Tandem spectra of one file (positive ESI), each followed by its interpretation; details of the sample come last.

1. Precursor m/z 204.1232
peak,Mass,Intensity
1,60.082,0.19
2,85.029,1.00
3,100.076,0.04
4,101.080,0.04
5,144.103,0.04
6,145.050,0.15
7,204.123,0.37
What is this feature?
Composition C9H18NO4+; not identified further. Class: Carboxylic acids and derivatives. Estimated probability 1.00. Retention time: 0.3 min.
Annotated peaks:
  60.082 C3H10N+
  85.029 C4H5O2+
  145.050 C6H9O4+ loss of C3H9N
  204.123 C9H18NO4+ precursor

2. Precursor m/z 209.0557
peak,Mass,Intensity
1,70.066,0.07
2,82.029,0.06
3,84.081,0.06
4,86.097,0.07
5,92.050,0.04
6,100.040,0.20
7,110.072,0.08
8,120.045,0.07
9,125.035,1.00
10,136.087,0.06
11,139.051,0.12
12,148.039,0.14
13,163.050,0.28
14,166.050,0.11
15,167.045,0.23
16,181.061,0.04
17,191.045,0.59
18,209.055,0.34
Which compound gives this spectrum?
Composition C9H9N2O4+; not identified further. Estimated probability 0.99. Retention time: 0.3 min.
Annotated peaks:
  82.029 C4H4NO+
  100.040 C4H6NO2+
  120.045 C7H6NO+ loss of C2H3NO3
  125.035 C5H5N2O2+ loss of C4H4O2
  139.051 C6H7N2O2+ loss of C3H2O2
  148.039 C8H6NO2+ loss of CH3NO2
  163.050 C8H7N2O2+ loss of CH2O2
  166.050 C8H8NO3+ loss of HNCO
  167.045 C7H7N2O3+ loss of C2H2O
  191.045 C9H7N2O3+ loss of H2O
  209.055 C9H9N2O4+ precursor

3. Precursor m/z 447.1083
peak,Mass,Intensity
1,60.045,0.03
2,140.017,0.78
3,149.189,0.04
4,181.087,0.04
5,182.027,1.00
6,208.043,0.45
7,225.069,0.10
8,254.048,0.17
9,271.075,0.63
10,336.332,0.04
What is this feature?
Ion C17H23N2O10S+, likely [M+H]+ of C17H22N2O10S; structure open. Class: Carboxylic acids and derivatives. Estimated probability 0.95. Retention time: 0.4 min.
Annotated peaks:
  140.017 C6H6NOS+
  182.027 C8H8NO2S+
  208.043 C10H10NO2S+
  225.069 C10H13N2O2S+
  254.048 C11H12NO4S+
  271.075 C11H15N2O4S+
Candidates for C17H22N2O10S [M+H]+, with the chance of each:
  CC(=O)Nc1ccc(OC2OC(C(=O)O)C(O)C(O)C2O)c(SCC(N)C(=O)O)c1 (in silico): 0.09
  CC(=O)Nc1ccc(O)c(SCC(N)C(=O)OC2OC(C(=O)O)C(O)C(O)C2O)c1 (in silico): 0.03
  something else: 0.88

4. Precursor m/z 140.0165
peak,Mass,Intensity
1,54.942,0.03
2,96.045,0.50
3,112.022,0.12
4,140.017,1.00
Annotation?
Ion C6H6NOS+, likely [M+H]+ of C6H5NOS; structure open. Estimated probability 0.94. Retention time: 0.5 min.
Annotated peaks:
  96.045 C5H6NO+ loss of CS
  112.022 C5H6NS+ loss of CO
  140.017 C6H6NOS+ precursor
Candidates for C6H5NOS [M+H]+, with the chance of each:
  9-oxa-2-thia-3-azabicyclo[4.3.0]nona-1(6),3,4-triene, C1=CC2=C(OCC2)SN=1: 0.04
  pyridine-3-carbothioic S-acid, O=C(S)c1cccnc1: 0.03
  3-sulfanylpyridine-2-carbaldehyde, O=Cc1ncccc1S: 0.03
  something else: 0.90

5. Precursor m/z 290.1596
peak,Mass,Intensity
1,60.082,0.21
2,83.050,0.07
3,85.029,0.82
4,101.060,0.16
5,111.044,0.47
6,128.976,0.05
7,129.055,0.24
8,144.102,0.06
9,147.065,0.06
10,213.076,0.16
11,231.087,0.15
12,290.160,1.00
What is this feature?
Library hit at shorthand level: CAR 6:1;O2 | C13H23NO6 | [M+H]+. Class: acylcarnitine. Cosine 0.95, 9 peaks. Retention time: 0.5 min.
Annotated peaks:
  60.082 C3H10N+
  83.050 C5H7O+
  85.029 C4H5O2+
  101.060 C5H9O2+
  111.044 C6H7O2+
  129.055 C6H9O3+
  144.102 C7H14NO2+
  213.076 C10H13O5+ loss of C3H11NO
  231.087 C10H15O6+ loss of C3H9N
  290.160 C13H24NO6+ precursor

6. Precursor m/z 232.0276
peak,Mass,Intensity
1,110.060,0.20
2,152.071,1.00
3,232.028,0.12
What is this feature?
C8H9NO5S, seen as [M+H]+; assigned to Paracetamol sulfate, CC(=O)Nc1ccc(OS(=O)(=O)O)cc1. Class: Organic sulfuric acids and derivatives. Estimated probability 0.91. Retention time: 0.5 min.
Annotated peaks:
  110.060 C6H8NO+
  152.071 C8H10NO2+ (piece *Oc1ccc(NC(C)=O)cc1)
  232.028 C8H10NO5S+ precursor
Candidates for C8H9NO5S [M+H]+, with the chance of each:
  Paracetamol sulfate, CC(=O)Nc1ccc(OS(=O)(=O)O)cc1: 0.91
  something else: 0.09

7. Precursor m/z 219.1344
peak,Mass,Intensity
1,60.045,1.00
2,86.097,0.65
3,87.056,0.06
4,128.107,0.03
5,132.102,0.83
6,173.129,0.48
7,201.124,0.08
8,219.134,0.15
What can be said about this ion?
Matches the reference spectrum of Serylleucine. Formula C9H18N2O4, ion [M+H]+, structure CC(C)CC(NC(=O)C(N)CO)C(=O)O. Regioisomers cannot be ruled out by MS2. Class: Carboxylic acids and derivatives. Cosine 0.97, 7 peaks. Retention time: 0.5 min.
Annotated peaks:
  60.045 C2H6NO+
  86.097 C5H12N+
  87.056 C3H7N2O+
  128.107 C7H14NO+ loss of C2H5NO3
  132.102 C6H14NO2+ loss of C3H5NO2
  173.129 C8H17N2O2+ loss of CH2O2
  201.124 C9H17N2O3+ loss of H2O
  219.134 C9H19N2O4+ precursor

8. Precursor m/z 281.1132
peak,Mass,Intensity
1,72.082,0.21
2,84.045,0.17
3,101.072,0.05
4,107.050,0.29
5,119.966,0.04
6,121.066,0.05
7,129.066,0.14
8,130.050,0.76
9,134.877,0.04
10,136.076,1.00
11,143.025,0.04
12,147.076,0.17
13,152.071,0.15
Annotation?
Ion formula probably C13H17N2O5+. This ion alone may not settle the call. Estimated probability 0.61. Retention time: 0.6 min.
Annotated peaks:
  72.082 C4H10N+
  84.045 C4H6NO+
  101.072 C4H9N2O+
  107.050 C7H7O+
  121.066 C8H9O+
  129.066 C5H9N2O2+
  130.050 C5H8NO3+
  136.076 C8H10NO+
  147.076 C5H11N2O3+
  152.071 C8H10NO2+

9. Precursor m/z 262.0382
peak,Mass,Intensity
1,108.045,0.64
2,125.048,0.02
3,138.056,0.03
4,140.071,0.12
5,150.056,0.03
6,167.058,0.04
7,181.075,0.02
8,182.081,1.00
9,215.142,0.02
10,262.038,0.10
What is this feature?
Ion C9H12NO6S+, likely [M+H]+ of C9H11NO6S; structure open. Estimated probability 1.00. Retention time: 0.6 min.
Annotated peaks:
  108.045 C6H6NO+
  140.071 C7H10NO2+
  182.081 C9H12NO3+ loss of SO3
  262.038 C9H12NO6S+ precursor
Candidates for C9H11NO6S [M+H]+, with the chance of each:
  (4-acetamido-2-methoxyphenyl) hydrogen sulfate, COc1cc(NC(C)=O)ccc1OS(=O)(=O)O: 0.44
  COc1ccc(NC(C)=O)cc1OS(=O)(=O)O (in silico): 0.08
  something else: 0.48

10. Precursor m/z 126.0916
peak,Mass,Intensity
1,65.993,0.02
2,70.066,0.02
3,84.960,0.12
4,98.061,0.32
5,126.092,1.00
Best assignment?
Composition C7H12NO+; not identified further. Possibly formed in the source. Estimated probability 0.98. Retention time: 0.6 min.
Annotated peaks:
  70.066 C4H8N+ loss of C3H4O
  98.061 C5H8NO+ loss of C2H4
  126.092 C7H12NO+ precursor

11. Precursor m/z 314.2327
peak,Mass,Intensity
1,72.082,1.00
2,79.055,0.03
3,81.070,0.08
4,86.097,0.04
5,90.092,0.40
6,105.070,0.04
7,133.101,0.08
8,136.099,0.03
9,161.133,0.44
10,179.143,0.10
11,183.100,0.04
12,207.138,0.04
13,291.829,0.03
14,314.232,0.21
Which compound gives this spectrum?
Composition C17H32NO4+; not identified further. Estimated probability 1.00. Retention time: 0.9 min.
Annotated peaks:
  72.082 C4H10N+
  81.070 C6H9+
  86.097 C5H12N+
  90.092 C4H12NO+
  133.101 C10H13+
  161.133 C12H17+
  179.143 C12H19O+
  314.232 C17H32NO4+ precursor

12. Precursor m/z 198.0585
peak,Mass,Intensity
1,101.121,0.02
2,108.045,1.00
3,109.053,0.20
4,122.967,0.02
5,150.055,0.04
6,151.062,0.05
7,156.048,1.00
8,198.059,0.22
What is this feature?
Composition C9H12NO2S+; not identified further. Class: Phenols. Estimated probability 1.00. Retention time: 1.0 min.
Annotated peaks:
  108.045 C6H6NO+ loss of C3H6OS
  109.053 C6H7NO+•
  156.048 C7H10NOS+ loss of C2H2O
  198.059 C9H12NO2S+ precursor

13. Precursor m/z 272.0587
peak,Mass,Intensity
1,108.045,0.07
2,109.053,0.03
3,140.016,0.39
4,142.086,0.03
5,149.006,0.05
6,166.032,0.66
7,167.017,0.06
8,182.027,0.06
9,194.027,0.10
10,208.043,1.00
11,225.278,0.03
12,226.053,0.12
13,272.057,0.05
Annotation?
Ion C11H14NO5S+, likely [M+H]+ of C11H13NO5S; structure open. Estimated probability 0.99. Retention time: 1.1 min.
Annotated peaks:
  108.045 C6H6NO+
  140.016 C6H6NOS+
  149.006 C8H5OS+
  166.032 C8H8NOS+
  167.017 C8H7O2S+
  182.027 C8H8NO2S+ loss of C3H6O3
  194.027 C9H8NO2S+ loss of C2H6O3
  208.043 C10H10NO2S+ loss of CH2O2 + H2O
  226.053 C10H12NO3S+ loss of CH2O2
  272.057 C11H14NO5S+ precursor
Candidates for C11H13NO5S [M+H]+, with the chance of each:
  CC(=O)Nc1ccc(O)c(SCC(O)C(=O)O)c1 (in silico): 0.22
  something else: 0.78

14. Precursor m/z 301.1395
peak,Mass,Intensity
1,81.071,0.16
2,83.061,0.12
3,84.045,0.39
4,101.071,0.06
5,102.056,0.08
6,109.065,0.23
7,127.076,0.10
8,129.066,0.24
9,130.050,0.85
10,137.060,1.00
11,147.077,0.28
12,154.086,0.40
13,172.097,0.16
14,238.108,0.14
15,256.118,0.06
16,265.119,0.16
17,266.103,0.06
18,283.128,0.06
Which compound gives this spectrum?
Ion C13H21N2O6+, likely [M+H]+ of C13H20N2O6; structure open. Estimated probability 0.91. Retention time: 1.2 min.
Annotated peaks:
  81.071 C6H9+
  83.061 C4H7N2+
  84.045 C4H6NO+
  101.071 C4H9N2O+
  102.056 C4H8NO2+
  109.065 C7H9O+
  127.076 C7H11O2+
  129.066 C5H9N2O2+
  130.050 C5H8NO3+
  137.060 C8H9O2+
  147.077 C5H11N2O3+
  154.086 C8H12NO2+
  172.097 C8H14NO3+
  238.108 C12H16NO4+ loss of CH5NO2
  256.118 C12H18NO5+ loss of CH3NO
  265.119 C13H17N2O4+ loss of 2 H2O
  266.103 C13H16NO5+ loss of H2O + NH3

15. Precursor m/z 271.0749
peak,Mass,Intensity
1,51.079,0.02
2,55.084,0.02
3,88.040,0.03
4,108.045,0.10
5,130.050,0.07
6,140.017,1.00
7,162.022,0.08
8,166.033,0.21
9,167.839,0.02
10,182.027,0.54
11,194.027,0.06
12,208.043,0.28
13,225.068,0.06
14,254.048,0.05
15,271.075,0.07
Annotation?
Composition C11H15N2O4S+; not identified further. Class: Carboxylic acids and derivatives. Estimated probability 1.00. Retention time: 1.4 min.
Annotated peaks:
  108.045 C6H6NO+
  130.050 C5H8NO3+
  140.017 C6H6NOS+
  162.022 C5H8NO3S+
  166.033 C8H8NOS+
  182.027 C8H8NO2S+ loss of C3H7NO2
  194.027 C9H8NO2S+ loss of C2H7NO2
  208.043 C10H10NO2S+ loss of CH5NO2
  254.048 C11H12NO4S+ loss of NH3
  271.075 C11H15N2O4S+ precursor

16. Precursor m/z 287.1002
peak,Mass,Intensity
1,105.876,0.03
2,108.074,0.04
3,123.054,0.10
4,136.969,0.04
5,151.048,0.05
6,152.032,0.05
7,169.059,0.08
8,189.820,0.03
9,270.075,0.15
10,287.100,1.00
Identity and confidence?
Level 2: Phenylacetylglutamine | C13H16N2O4 | [M+Na]+ | N=C(O)CCC(N=C(O)Cc1ccccc1)C(=O)O. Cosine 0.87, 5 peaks. Retention time: 1.6 min.
Annotated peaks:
  123.054 C4H8N2NaO+
  151.048 C5H8N2NaO2+
  152.032 C5H7NNaO3+
  169.059 C5H10N2NaO3+
  270.075 C13H13NNaO4+ loss of NH3
  287.100 C13H16N2NaO4+ precursor

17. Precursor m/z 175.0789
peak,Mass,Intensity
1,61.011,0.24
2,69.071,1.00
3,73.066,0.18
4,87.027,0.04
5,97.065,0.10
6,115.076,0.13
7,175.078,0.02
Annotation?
Composition C8H15O2S+; not identified further. Estimated probability 0.94. Retention time: 1.6 min.
Annotated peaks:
  61.011 C2H5S+
  69.071 C5H9+
  73.066 C4H9O+
  97.065 C6H9O+ loss of C2H6OS
  115.076 C6H11O2+ loss of C2H4S
  175.078 C8H15O2S+ precursor

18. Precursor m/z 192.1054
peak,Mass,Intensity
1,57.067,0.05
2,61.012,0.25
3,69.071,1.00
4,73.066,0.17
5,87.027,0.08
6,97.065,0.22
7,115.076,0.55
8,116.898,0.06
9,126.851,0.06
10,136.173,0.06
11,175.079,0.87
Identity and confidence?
Composition C8H18NO2S+; not identified further. Estimated probability 1.00. Retention time: 1.6 min.
Annotated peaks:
  61.012 C2H5S+
  69.071 C5H9+
  73.066 C4H9O+
  87.027 C4H7S+
  97.065 C6H9O+ loss of C2H9NOS
  115.076 C6H11O2+ loss of C2H7NS
  175.079 C8H15O2S+ loss of NH3

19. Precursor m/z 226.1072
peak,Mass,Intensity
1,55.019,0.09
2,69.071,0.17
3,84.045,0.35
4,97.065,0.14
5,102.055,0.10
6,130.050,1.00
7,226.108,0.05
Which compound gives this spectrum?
Composition C11H16NO4+; not identified further. Class: Carboxylic acids and derivatives. Estimated probability 1.00. Retention time: 1.8 min.
Annotated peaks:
  55.019 C3H3O+
  69.071 C5H9+
  84.045 C4H6NO+
  97.065 C6H9O+
  102.055 C4H8NO2+
  130.050 C5H8NO3+ loss of C6H8O
  226.108 C11H16NO4+ precursor

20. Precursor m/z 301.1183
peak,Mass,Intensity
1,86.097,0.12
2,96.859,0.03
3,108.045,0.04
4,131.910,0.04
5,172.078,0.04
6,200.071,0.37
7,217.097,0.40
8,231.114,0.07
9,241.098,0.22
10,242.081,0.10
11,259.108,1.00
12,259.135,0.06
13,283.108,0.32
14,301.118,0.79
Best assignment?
Ion C16H17N2O4+, likely [M+H]+ of C16H16N2O4; structure open. Estimated probability 0.96. Retention time: 2.2 min.
Annotated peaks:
  108.045 C6H6NO+
  200.071 C12H10NO2+
  217.097 C12H13N2O2+ loss of C4H4O2
  231.114 C13H15N2O2+ loss of C3H2O2
  241.098 C14H13N2O2+ loss of C2H4O2
  242.081 C14H12NO3+ loss of C2H5NO
  259.108 C14H15N2O3+ loss of C2H2O
  283.108 C16H15N2O3+ loss of H2O
  301.118 C16H17N2O4+ precursor
Candidates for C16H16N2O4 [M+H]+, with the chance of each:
  CC(=O)Nc1ccc(O)c(-c2cc(NC(C)=O)ccc2O)c1: 0.27
  CC(=O)Nc1cc(-c2ccc(O)c(NC(C)=O)c2)ccc1O: 0.15
  CC(=O)c1ccc(O)c(-c2cc(C(C)=O)c(N)c(N)c2O)c1: 0.05
  something else: 0.53

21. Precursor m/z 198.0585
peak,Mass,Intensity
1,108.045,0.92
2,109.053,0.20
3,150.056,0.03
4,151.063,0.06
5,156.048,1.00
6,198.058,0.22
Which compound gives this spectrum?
Composition C9H12NO2S+; not identified further. Class: Phenols. Estimated probability 1.00. Retention time: 2.2 min.
Annotated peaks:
  108.045 C6H6NO+ loss of C3H6OS
  109.053 C6H7NO+•
  156.048 C7H10NOS+ loss of C2H2O
  198.058 C9H12NO2S+ precursor

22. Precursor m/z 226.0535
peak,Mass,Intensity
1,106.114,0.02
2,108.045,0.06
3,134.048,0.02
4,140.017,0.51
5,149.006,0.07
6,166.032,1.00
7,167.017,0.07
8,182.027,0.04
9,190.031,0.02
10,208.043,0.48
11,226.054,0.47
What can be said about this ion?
Ion C10H12NO3S+, likely [M+H]+ of C10H11NO3S; structure open. Estimated probability 0.93. Retention time: 2.3 min.
Annotated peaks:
  108.045 C6H6NO+
  140.017 C6H6NOS+ loss of C4H6O2
  149.006 C8H5OS+ loss of C2H7NO2
  166.032 C8H8NOS+ loss of C2H4O2
  167.017 C8H7O2S+ loss of C2H5NO
  182.027 C8H8NO2S+ loss of C2H4O
  208.043 C10H10NO2S+ loss of H2O
  226.054 C10H12NO3S+ precursor

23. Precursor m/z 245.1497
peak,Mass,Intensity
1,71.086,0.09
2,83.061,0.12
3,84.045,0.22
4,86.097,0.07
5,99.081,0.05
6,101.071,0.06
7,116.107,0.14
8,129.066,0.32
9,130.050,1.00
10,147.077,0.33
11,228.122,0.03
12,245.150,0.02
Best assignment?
C11H20N2O4, [M+H]+, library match (level 2). SMILES CCCCCC(=O)NC(CCC(N)=O)C(=O)O. Retention time: 2.3 min.
Annotated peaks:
  71.086 C5H11+ (piece *CCCCC)
  83.061 C4H7N2+
  84.045 C4H6NO+
  99.081 C6H11O+ (piece *C(=O)CCCCC)
  101.071 C4H9N2O+
  116.107 C6H14NO+ (piece *NC(=O)CCCCC)
  129.066 C5H9N2O2+
  130.050 C5H8NO3+ (piece *C(CCC(N)=O)C(=O)O)
  147.077 C5H11N2O3+ (piece *NC(CCC(N)=O)C(=O)O)
  245.150 C11H21N2O4+ precursor

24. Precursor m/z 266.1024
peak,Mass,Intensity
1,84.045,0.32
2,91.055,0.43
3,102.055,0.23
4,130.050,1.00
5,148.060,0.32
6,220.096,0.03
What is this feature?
[M+H]+, C13H15NO5, O=C(O)CCC(NC(=O)Cc1ccccc1)C(=O)O, N-Phenylacetylglutamic acid [level 2]. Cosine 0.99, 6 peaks. Retention time: 2.4 min.
Annotated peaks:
  84.045 C4H6NO+
  91.055 C7H7+ benzyl/tropylium
  102.055 C4H8NO2+
  130.050 C5H8NO3+
  148.060 C5H10NO4+ (piece *NC(CCC(=O)O)C(=O)O)

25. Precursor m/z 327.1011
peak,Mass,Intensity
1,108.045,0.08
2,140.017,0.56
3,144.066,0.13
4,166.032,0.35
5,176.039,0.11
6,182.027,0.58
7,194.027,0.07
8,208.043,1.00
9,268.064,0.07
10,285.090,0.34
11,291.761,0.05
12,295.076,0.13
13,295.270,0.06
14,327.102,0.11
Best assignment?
Ion C14H19N2O5S+, likely [M+H]+ of C14H18N2O5S; structure open. Class: Carboxylic acids and derivatives. Estimated probability 1.00. Retention time: 2.4 min.
Annotated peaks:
  108.045 C6H6NO+
  140.017 C6H6NOS+
  144.066 C6H10NO3+
  166.032 C8H8NOS+
  176.039 C6H10NO3S+
  182.027 C8H8NO2S+
  194.027 C9H8NO2S+
  208.043 C10H10NO2S+
  268.064 C12H14NO4S+ loss of C2H5NO
  285.090 C12H17N2O4S+ loss of C2H2O
  295.076 C13H15N2O4S+ loss of CH4O
  327.102 C14H19N2O5S+ precursor
Candidates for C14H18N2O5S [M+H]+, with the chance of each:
  COC(=O)C(CSc1cc(NC(C)=O)ccc1O)NC(C)=O (in silico): 0.22
  something else: 0.78

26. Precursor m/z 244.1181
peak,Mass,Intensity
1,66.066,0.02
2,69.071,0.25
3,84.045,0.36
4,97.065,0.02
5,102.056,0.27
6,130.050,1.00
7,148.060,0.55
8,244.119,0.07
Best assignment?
Ion C11H18NO5+, likely [M+H]+ of C11H17NO5; structure open. Class: Carboxylic acids and derivatives. Estimated probability 0.93. Retention time: 2.5 min.
Annotated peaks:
  69.071 C5H9+
  84.045 C4H6NO+
  102.056 C4H8NO2+
  130.050 C5H8NO3+
  148.060 C5H10NO4+ loss of C6H8O
  244.119 C11H18NO5+ precursor

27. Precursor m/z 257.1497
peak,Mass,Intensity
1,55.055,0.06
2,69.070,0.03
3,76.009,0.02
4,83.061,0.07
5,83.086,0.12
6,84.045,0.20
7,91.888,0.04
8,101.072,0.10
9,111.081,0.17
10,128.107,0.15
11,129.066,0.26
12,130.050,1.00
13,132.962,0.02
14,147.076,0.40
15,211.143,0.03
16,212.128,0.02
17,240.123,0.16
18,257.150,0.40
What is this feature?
Ion C12H21N2O4+, likely [M+H]+ of C12H20N2O4; structure open. Class: Carboxylic acids and derivatives. Estimated probability 0.74. Retention time: 2.6 min.
Annotated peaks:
  55.055 C4H7+
  83.061 C4H7N2+
  83.086 C6H11+
  84.045 C4H6NO+
  101.072 C4H9N2O+
  111.081 C7H11O+
  128.107 C7H14NO+
  129.066 C5H9N2O2+
  130.050 C5H8NO3+
  147.076 C5H11N2O3+
  240.123 C12H18NO4+ loss of NH3
  257.150 C12H21N2O4+ precursor
Candidates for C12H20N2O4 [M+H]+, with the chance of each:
  N(2)-[(2E)-3-methylhex-2-enoyl]-glutamine, CCCC(C)=CC(=O)NC(CCC(N)=O)C(=O)O: 0.17
  5-amino-2-(hept-2-enoylamino)-5-oxopentanoic acid, CCCCC=CC(=O)NC(CCC(N)=O)C(=O)O (in silico): 0.06
  something else: 0.77

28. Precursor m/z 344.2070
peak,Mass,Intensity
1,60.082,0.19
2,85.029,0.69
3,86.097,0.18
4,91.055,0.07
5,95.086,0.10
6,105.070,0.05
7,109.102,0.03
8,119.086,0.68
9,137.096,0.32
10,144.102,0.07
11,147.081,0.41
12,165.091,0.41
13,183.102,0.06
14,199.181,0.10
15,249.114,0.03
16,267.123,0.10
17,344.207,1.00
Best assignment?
Fragments are those of a acylcarnitine. Mass fits CAR 10:2;O2, C17H29NO6, as [M+H]+. Only the carbons, unsaturation and extra oxygens of the chain are known. Retention time: 2.9 min.
Annotated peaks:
  60.082 C3H10N+
  85.029 C4H5O2+
  86.097 C5H12N+
  91.055 C7H7+
  95.086 C7H11+
  105.070 C8H9+
  109.102 C8H13+
  119.086 C9H11+
  137.096 C9H13O+
  144.102 C7H14NO2+
  147.081 C10H11O+
  165.091 C10H13O2+
  183.102 C10H15O3+
  267.123 C14H19O5+ loss of C3H11NO
  344.207 C17H30NO6+ precursor

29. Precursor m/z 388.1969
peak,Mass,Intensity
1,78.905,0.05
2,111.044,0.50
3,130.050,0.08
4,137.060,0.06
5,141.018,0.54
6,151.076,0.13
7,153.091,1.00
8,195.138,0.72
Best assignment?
Ion C18H30NO8+, likely [M+NH4]+ of C18H26O8; structure open. Estimated probability 0.98. Retention time: 2.9 min.
Annotated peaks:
  111.044 C6H7O2+
  137.060 C8H9O2+
  141.018 C6H5O4+
  151.076 C9H11O2+
  153.091 C9H13O2+
  195.138 C12H19O2+
Candidates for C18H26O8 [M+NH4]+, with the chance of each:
  CC(C)c1cc(O)cc(C(C)C)c1OC1OC(C(=O)O)C(O)C(O)C1O (in silico): 0.09
  CC(C)c1cc(OC2OC(C(=O)O)C(O)C(O)C2O)cc(C(C)C)c1O: 0.08
  something else: 0.83

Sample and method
Species: Homo sapiens
Mass spectrometer: Q Exactive
Preparation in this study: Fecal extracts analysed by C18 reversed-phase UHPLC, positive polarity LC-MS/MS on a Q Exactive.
This injection: material: feces; time: day 03; method: C18 RP-UHPLC, positive LC-MS/MS, Q Exactive
Data set: SEED - Hyperbaric Follow-Up Nov 2020
